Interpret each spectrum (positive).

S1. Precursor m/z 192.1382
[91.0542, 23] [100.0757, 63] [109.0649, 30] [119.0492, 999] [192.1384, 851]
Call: Composition C12H18NO+; not identified further. Likely class: Benzene and substituted derivatives. Estimated probability 1.00. Eluted at 6.3 min.
Fragment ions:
- m/z 100.0757 C5H10NO+ (loss of C7H8)
- m/z 119.0492 C8H7O+ (loss of C4H11N)
- m/z 192.1384 precursor

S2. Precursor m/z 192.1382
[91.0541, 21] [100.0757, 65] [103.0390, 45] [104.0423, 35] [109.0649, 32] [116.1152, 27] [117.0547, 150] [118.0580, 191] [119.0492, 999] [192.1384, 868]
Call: Composition C12H18NO+; not identified further. Likely class: Benzene and substituted derivatives. Estimated probability 1.00. Eluted at 7.0 min.
Fragment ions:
- m/z 100.0757 C5H10NO+ (loss of C7H8)
- m/z 119.0492 C8H7O+ (loss of C4H11N)
- m/z 192.1384 precursor

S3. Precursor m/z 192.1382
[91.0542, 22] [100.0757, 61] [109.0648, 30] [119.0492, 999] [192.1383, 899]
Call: Composition C12H18NO+; not identified further. Likely class: Benzene and substituted derivatives. Estimated probability 1.00. Eluted at 6.8 min.
Fragment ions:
- m/z 100.0757 C5H10NO+ (loss of C7H8)
- m/z 119.0492 C8H7O+ (loss of C4H11N)
- m/z 192.1383 precursor

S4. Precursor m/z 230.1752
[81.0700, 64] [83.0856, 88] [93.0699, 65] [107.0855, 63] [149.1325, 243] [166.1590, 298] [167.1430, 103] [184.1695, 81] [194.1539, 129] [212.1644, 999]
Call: Composition C12H24NO3+; not identified further. Likely class: Fatty Acyls. Estimated probability 1.00. Eluted at 6.7 min.
Fragment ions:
- m/z 81.0700 C6H9+
- m/z 83.0856 C6H11+
- m/z 93.0699 C7H9+
- m/z 107.0855 C8H11+
- m/z 149.1325 C11H17+ (loss of CH7NO3)
- m/z 166.1590 C11H20N+ (loss of CH2O2 + H2O)
- m/z 167.1430 C11H19O+ (loss of CH5NO2)
- m/z 184.1695 C11H22NO+ (loss of CH2O2)
- m/z 194.1539 C12H20NO+ (loss of 2 H2O)
- m/z 212.1644 C12H22NO2+ (loss of H2O)

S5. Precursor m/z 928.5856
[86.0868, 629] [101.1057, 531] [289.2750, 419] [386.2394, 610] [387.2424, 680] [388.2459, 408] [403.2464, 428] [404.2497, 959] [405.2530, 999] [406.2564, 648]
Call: No confident match or formula. Eluted at 7.0 min.

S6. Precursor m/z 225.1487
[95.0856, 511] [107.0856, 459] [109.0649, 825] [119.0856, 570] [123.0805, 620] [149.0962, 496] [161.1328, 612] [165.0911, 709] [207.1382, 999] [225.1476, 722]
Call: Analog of Walleminone (C=C1CC(O)C(O)C(C)C(=O)CC2C1CC2(C)C); mass difference -28.0313, -C2H4. 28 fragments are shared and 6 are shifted. That gives C13H20O3 ([M+H]+). The scaffold is a hypothesis. Eluted at 6.5 min.
Fragment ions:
- m/z 95.0856 C7H11+
- m/z 107.0856 C8H11+
- m/z 109.0649 C7H9O+
- m/z 119.0856 C9H11+
- m/z 123.0805 C8H11O+
- m/z 149.0962 C10H13O+ (loss of C3H8O2)
- m/z 161.1328 C12H17+ (loss of CH2O2 + H2O)
- m/z 165.0911 C10H13O2+ (loss of C3H8O)
- m/z 207.1382 C13H19O2+ (loss of H2O)
- m/z 225.1476 precursor

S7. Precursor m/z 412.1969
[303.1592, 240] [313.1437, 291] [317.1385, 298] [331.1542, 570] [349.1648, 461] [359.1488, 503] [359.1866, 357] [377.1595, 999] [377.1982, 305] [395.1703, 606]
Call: Likely formula C20H26O8 ([M+NH4]+, ion C20H30NO8+). Estimated probability 0.96. Eluted at 6.4 min.
Fragment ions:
- m/z 303.1592 C18H23O4+
- m/z 313.1437 C19H21O4+ (loss of CH9NO4)
- m/z 317.1385 C18H21O5+ (loss of C2H9NO3)
- m/z 331.1542 C19H23O5+ (loss of CH7NO3)
- m/z 349.1648 C19H25O6+ (loss of CH5NO2)
- m/z 359.1488 C20H23O6+ (loss of 2 H2O + NH3)
- m/z 377.1595 C20H25O7+ (loss of H2O + NH3)
- m/z 395.1703 C20H27O8+ (loss of NH3)

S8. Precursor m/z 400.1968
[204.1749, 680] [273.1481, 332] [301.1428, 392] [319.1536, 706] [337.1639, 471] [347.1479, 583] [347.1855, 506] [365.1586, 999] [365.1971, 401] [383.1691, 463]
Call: Composition C19H30NO8+; not identified further. Estimated probability 1.00. Eluted at 6.4 min.
Fragment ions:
- m/z 204.1749 C14H22N+
- m/z 273.1481 C17H21O3+
- m/z 301.1428 C18H21O4+ (loss of CH9NO4)
- m/z 319.1536 C18H23O5+ (loss of CH7NO3)
- m/z 337.1639 C18H25O6+ (loss of CH5NO2)
- m/z 365.1586 C19H25O7+ (loss of H2O + NH3)
- m/z 383.1691 C19H27O8+ (loss of NH3)

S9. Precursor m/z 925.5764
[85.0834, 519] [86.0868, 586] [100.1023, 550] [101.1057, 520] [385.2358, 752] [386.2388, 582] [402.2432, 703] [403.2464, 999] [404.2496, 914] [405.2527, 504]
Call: Unassigned. Eluted at 6.6 min.

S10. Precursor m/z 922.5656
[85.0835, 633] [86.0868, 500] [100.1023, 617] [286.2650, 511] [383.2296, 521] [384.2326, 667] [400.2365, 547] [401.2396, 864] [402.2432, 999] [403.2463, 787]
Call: Unassigned. Eluted at 6.9 min.

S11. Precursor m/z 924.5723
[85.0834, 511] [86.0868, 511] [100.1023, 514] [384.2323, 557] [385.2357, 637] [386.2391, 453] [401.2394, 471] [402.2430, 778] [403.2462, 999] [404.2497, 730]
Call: No confident match or formula. Eluted at 6.9 min.

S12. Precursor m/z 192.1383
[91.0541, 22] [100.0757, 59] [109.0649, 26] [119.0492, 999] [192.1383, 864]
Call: Composition C12H18NO+; not identified further. Likely class: Benzene and substituted derivatives. Estimated probability 1.00. Eluted at 6.5 min.
Fragment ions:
- m/z 100.0757 C5H10NO+ (loss of C7H8)
- m/z 119.0492 C8H7O+ (loss of C4H11N)
- m/z 192.1383 precursor

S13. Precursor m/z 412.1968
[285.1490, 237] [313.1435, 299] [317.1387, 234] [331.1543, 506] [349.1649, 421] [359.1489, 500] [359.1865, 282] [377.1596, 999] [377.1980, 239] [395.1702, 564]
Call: Likely formula C20H26O8 ([M+NH4]+, ion C20H30NO8+). Estimated probability 0.96. Eluted at 6.3 min.
Fragment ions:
- m/z 285.1490 C18H21O3+
- m/z 313.1435 C19H21O4+ (loss of CH9NO4)
- m/z 317.1387 C18H21O5+ (loss of C2H9NO3)
- m/z 331.1543 C19H23O5+ (loss of CH7NO3)
- m/z 349.1649 C19H25O6+ (loss of CH5NO2)
- m/z 359.1489 C20H23O6+ (loss of 2 H2O + NH3)
- m/z 377.1596 C20H25O7+ (loss of H2O + NH3)
- m/z 395.1702 C20H27O8+ (loss of NH3)

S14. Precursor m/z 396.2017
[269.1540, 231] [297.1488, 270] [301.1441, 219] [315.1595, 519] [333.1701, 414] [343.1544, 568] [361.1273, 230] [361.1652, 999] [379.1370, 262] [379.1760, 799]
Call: Likely formula C20H26O7 ([M+NH4]+, ion C20H30NO7+). Estimated probability 0.98. Eluted at 6.4 min.
Fragment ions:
- m/z 269.1540 C18H21O2+
- m/z 297.1488 C19H21O3+ (loss of CH9NO4)
- m/z 301.1441 C18H21O4+ (loss of C2H9NO3)
- m/z 315.1595 C19H23O4+ (loss of CH7NO3)
- m/z 333.1701 C19H25O5+ (loss of CH5NO2)
- m/z 343.1544 C20H23O5+ (loss of 2 H2O + NH3)
- m/z 361.1652 C20H25O6+ (loss of H2O + NH3)
- m/z 379.1760 C20H27O7+ (loss of NH3)

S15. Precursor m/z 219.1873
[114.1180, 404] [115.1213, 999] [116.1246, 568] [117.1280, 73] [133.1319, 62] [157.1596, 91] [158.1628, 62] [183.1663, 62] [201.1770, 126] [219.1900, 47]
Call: Unknown. Eluted at 6.8 min.

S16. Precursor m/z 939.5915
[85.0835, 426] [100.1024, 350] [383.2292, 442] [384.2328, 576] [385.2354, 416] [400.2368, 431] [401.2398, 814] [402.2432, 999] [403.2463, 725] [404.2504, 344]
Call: Not annotated. Eluted at 6.9 min.

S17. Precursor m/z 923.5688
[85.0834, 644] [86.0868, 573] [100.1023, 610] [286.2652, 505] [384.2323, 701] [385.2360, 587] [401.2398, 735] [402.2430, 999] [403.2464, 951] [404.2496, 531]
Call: Unknown. Eluted at 6.9 min.

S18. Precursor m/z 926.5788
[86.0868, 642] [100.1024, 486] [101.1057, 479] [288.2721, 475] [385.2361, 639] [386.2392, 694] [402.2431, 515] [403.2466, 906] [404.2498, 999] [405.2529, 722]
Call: Unassigned. Eluted at 7.0 min.

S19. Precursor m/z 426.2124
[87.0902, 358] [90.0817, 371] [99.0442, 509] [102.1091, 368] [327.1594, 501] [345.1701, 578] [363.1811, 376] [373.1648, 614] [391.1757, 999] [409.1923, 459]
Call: Composition C21H32NO8+; not identified further. Estimated probability 0.97. Eluted at 6.4 min.
Fragment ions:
- m/z 99.0442 C5H7O2+
- m/z 327.1594 C20H23O4+ (loss of CH9NO4)
- m/z 345.1701 C20H25O5+ (loss of CH7NO3)
- m/z 363.1811 C20H27O6+ (loss of CH5NO2)
- m/z 373.1648 C21H25O6+ (loss of 2 H2O + NH3)
- m/z 391.1757 C21H27O7+ (loss of H2O + NH3)

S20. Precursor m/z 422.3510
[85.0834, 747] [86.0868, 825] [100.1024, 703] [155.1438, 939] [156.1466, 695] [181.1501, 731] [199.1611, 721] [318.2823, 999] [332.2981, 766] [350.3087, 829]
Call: No annotation. Eluted at 6.3 min.

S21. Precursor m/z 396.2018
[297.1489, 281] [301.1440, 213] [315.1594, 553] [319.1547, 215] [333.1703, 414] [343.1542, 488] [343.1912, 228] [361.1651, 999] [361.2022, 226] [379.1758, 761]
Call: Likely formula C20H26O7 ([M+NH4]+, ion C20H30NO7+). Estimated probability 0.98. Eluted at 6.6 min.
Fragment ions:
- m/z 297.1489 C19H21O3+ (loss of CH9NO4)
- m/z 301.1440 C18H21O4+ (loss of C2H9NO3)
- m/z 315.1594 C19H23O4+ (loss of CH7NO3)
- m/z 319.1547 C18H23O5+ (loss of C2H7NO2)
- m/z 333.1703 C19H25O5+ (loss of CH5NO2)
- m/z 343.1542 C20H23O5+ (loss of 2 H2O + NH3)
- m/z 361.1651 C20H25O6+ (loss of H2O + NH3)
- m/z 379.1758 C20H27O7+ (loss of NH3)

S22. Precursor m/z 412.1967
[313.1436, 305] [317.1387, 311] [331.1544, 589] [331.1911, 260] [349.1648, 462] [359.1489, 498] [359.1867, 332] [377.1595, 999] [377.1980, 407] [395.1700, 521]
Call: Likely formula C20H26O8 ([M+NH4]+, ion C20H30NO8+). Estimated probability 0.96. Eluted at 6.6 min.
Fragment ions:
- m/z 313.1436 C19H21O4+ (loss of CH9NO4)
- m/z 317.1387 C18H21O5+ (loss of C2H9NO3)
- m/z 331.1544 C19H23O5+ (loss of CH7NO3)
- m/z 349.1648 C19H25O6+ (loss of CH5NO2)
- m/z 359.1489 C20H23O6+ (loss of 2 H2O + NH3)
- m/z 377.1595 C20H25O7+ (loss of H2O + NH3)
- m/z 395.1700 C20H27O8+ (loss of NH3)

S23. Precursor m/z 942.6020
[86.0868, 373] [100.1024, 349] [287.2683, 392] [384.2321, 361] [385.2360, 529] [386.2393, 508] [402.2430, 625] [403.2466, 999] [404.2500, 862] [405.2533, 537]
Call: No annotation. Eluted at 7.0 min.

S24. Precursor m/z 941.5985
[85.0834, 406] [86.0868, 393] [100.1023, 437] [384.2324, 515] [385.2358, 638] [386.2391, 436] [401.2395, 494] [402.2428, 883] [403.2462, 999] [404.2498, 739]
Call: Unknown. Eluted at 6.9 min.

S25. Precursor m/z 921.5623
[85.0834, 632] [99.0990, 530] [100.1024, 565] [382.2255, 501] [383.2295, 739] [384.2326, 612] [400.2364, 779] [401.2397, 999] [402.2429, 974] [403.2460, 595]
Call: No confident match or formula. Eluted at 6.9 min.

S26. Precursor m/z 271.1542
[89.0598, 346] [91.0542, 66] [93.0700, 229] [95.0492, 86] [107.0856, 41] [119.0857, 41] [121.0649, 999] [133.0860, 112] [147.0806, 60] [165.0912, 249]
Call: Composition C14H23O5+; not identified further. Estimated probability 1.00. Eluted at 6.3 min.
Fragment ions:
- m/z 89.0598 C4H9O2+
- m/z 91.0542 C7H7+
- m/z 93.0700 C7H9+
- m/z 95.0492 C6H7O+
- m/z 107.0856 C8H11+
- m/z 119.0857 C9H11+
- m/z 121.0649 C8H9O+
- m/z 133.0860 C6H13O3+
- m/z 147.0806 C10H11O+
- m/z 165.0912 C10H13O2+

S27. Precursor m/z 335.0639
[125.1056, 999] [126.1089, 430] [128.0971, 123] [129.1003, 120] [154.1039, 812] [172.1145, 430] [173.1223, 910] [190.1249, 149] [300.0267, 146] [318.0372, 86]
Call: Unknown. Eluted at 7.0 min.

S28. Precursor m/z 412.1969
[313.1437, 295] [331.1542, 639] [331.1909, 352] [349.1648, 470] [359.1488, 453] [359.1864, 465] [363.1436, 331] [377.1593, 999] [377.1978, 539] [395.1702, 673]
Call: Likely formula C20H26O8 ([M+NH4]+, ion C20H30NO8+). Estimated probability 0.98. Eluted at 6.8 min.
Fragment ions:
- m/z 313.1437 C19H21O4+ (loss of CH9NO4)
- m/z 331.1542 C19H23O5+ (loss of CH7NO3)
- m/z 349.1648 C19H25O6+ (loss of CH5NO2)
- m/z 359.1488 C20H23O6+ (loss of 2 H2O + NH3)
- m/z 363.1436 C19H23O7+ (loss of CH7NO)
- m/z 377.1593 C20H25O7+ (loss of H2O + NH3)
- m/z 395.1702 C20H27O8+ (loss of NH3)

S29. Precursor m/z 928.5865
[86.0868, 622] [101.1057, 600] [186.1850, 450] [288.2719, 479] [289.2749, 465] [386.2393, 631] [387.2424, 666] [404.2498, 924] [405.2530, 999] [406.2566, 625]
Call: Unknown. Eluted at 6.6 min.

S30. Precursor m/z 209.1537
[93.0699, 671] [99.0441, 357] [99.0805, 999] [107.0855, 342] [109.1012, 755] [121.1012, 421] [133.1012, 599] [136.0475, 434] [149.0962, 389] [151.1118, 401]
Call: Likely formula C13H20O2 ([M+H]+, ion C13H21O2+). Estimated probability 0.79. Eluted at 6.8 min.
Fragment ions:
- m/z 93.0699 C7H9+
- m/z 99.0441 C5H7O2+
- m/z 99.0805 C6H11O+
- m/z 107.0855 C8H11+
- m/z 109.1012 C8H13+
- m/z 121.1012 C9H13+ (loss of C4H8O2)
- m/z 133.1012 C10H13+ (loss of C3H8O2)
- m/z 149.0962 C10H13O+ (loss of C3H8O)
- m/z 151.1118 C10H15O+ (loss of C3H6O)

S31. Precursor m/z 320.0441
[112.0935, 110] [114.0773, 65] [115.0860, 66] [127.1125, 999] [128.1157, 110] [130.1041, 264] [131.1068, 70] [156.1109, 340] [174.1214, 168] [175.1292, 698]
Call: Unassigned. Eluted at 7.0 min.

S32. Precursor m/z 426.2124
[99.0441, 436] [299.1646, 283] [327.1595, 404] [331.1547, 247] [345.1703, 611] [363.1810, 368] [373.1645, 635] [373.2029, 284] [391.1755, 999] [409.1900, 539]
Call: Likely formula C21H28O8 ([M+NH4]+, ion C21H32NO8+). Estimated probability 0.98. Eluted at 6.5 min.
Fragment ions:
- m/z 99.0441 C5H7O2+
- m/z 299.1646 C19H23O3+
- m/z 327.1595 C20H23O4+ (loss of CH9NO4)
- m/z 331.1547 C19H23O5+ (loss of C2H9NO3)
- m/z 345.1703 C20H25O5+ (loss of CH7NO3)
- m/z 363.1810 C20H27O6+ (loss of CH5NO2)
- m/z 373.1645 C21H25O6+ (loss of 2 H2O + NH3)
- m/z 391.1755 C21H27O7+ (loss of H2O + NH3)

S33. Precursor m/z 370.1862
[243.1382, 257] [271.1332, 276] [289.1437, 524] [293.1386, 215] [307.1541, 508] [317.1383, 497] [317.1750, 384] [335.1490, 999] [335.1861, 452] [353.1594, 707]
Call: Likely formula C18H24O7 ([M+NH4]+, ion C18H28NO7+). Estimated probability 0.99. Eluted at 6.3 min.
Fragment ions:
- m/z 243.1382 C16H19O2+
- m/z 271.1332 C17H19O3+ (loss of CH9NO4)
- m/z 289.1437 C17H21O4+ (loss of CH7NO3)
- m/z 293.1386 C16H21O5+ (loss of C2H7NO2)
- m/z 307.1541 C17H23O5+ (loss of CH5NO2)
- m/z 317.1383 C18H21O5+ (loss of 2 H2O + NH3)
- m/z 335.1490 C18H23O6+ (loss of H2O + NH3)
- m/z 353.1594 C18H25O7+ (loss of NH3)

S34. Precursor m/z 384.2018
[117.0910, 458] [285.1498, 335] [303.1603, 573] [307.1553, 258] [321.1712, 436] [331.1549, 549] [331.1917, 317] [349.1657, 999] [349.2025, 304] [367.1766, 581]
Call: Likely formula C19H26O7 ([M+NH4]+, ion C19H30NO7+). Estimated probability 0.97. Eluted at 6.6 min.
Fragment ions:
- m/z 117.0910 C6H13O2+
- m/z 303.1603 C18H23O4+ (loss of CH7NO3)
- m/z 331.1549 C19H23O5+ (loss of 2 H2O + NH3)
- m/z 349.1657 C19H25O6+ (loss of H2O + NH3)
- m/z 367.1766 C19H27O7+ (loss of NH3)

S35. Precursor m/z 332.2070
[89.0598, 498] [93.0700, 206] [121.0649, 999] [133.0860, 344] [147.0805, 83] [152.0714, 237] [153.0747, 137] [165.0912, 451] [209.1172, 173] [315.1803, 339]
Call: Composition C16H30NO6+; not identified further. Likely class: Phenol ethers. Estimated probability 1.00. Eluted at 6.6 min.
Fragment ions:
- m/z 89.0598 C4H9O2+
- m/z 93.0700 C7H9+
- m/z 121.0649 C8H9O+
- m/z 133.0860 C6H13O3+
- m/z 147.0805 C10H11O+
- m/z 152.0714 C8H10NO2+
- m/z 165.0912 C10H13O2+
- m/z 315.1803 C16H27O6+ (loss of NH3)

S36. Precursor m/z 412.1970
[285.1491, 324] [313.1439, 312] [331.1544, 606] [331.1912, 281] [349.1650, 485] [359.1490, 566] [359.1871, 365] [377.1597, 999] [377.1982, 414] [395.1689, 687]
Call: Likely formula C20H26O8 ([M+NH4]+, ion C20H30NO8+). Estimated probability 0.96. Eluted at 6.5 min.
Fragment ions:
- m/z 285.1491 C18H21O3+
- m/z 313.1439 C19H21O4+ (loss of CH9NO4)
- m/z 331.1544 C19H23O5+ (loss of CH7NO3)
- m/z 349.1650 C19H25O6+ (loss of CH5NO2)
- m/z 359.1490 C20H23O6+ (loss of 2 H2O + NH3)
- m/z 377.1597 C20H25O7+ (loss of H2O + NH3)

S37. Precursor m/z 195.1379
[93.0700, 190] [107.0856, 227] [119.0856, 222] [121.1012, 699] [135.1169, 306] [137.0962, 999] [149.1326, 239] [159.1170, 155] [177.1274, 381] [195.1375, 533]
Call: Composition C12H19O2+; not identified further. Estimated probability 1.00. Eluted at 6.8 min.
Fragment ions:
- m/z 93.0700 C7H9+
- m/z 107.0856 C8H11+ (loss of C4H8O2)
- m/z 119.0856 C9H11+ (loss of C3H8O2)
- m/z 121.1012 C9H13+ (loss of C3H6O2)
- m/z 135.1169 C10H15+ (loss of C2H4O2)
- m/z 137.0962 C9H13O+ (loss of C3H6O)
- m/z 149.1326 C11H17+ (loss of CH2O2)
- m/z 159.1170 C12H15+ (loss of 2 H2O)
- m/z 177.1274 C12H17O+ (loss of H2O)
- m/z 195.1375 precursor

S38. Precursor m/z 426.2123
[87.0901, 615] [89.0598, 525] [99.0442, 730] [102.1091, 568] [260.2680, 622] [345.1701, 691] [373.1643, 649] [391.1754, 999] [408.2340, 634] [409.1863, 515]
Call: Composition C21H32NO8+; not identified further. Estimated probability 0.96. Eluted at 6.3 min.
Fragment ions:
- m/z 89.0598 C4H9O2+
- m/z 99.0442 C5H7O2+
- m/z 345.1701 C20H25O5+ (loss of CH7NO3)
- m/z 373.1643 C21H25O6+ (loss of 2 H2O + NH3)
- m/z 391.1754 C21H27O7+ (loss of H2O + NH3)
- m/z 409.1863 C21H29O8+ (loss of NH3)

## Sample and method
Source given for the study: environmental samples
MS platform: Q Exactive
Study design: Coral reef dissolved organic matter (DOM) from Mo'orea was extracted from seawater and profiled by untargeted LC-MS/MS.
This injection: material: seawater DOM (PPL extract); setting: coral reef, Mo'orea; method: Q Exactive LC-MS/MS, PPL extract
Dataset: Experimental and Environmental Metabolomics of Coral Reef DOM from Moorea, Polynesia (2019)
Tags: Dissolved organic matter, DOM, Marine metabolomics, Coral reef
